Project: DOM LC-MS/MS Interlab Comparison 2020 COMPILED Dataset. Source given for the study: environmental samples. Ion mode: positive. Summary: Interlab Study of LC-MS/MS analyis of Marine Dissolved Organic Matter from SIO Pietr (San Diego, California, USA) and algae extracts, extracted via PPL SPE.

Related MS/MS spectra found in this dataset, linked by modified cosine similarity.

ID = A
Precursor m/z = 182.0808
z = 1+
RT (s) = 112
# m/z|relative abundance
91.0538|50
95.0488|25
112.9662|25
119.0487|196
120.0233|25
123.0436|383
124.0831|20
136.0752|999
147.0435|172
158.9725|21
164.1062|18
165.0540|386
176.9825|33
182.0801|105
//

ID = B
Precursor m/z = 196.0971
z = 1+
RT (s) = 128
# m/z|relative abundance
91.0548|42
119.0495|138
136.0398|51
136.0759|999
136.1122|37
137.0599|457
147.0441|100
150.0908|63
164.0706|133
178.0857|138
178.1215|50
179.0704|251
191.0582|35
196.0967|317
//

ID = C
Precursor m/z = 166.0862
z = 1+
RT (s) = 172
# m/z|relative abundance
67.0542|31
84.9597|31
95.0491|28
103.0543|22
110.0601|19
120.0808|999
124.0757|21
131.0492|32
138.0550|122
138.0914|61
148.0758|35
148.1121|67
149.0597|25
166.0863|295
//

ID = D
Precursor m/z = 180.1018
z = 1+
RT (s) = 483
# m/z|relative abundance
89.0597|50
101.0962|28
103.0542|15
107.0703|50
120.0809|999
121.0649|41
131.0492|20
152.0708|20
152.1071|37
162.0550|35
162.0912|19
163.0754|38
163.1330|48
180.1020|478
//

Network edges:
B = A +CH2 (14.0163)
A = C +O (15.9946)
D = C +CH2 (14.0155)

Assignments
B: [M+H]+ of C10H13NO3. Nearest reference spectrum Tyrosine methyl ester, COC(=O)C(N)Cc1ccc(O)cc1; the fit is partial, so an isomer is as likely.
A: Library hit: Tyrosine; C9H11NO3; [M+H]+; NC(Cc1ccc(O)cc1)C(=O)O.
C: The ion is C9H12NO2+.
D: The ion is C10H14NO2+.
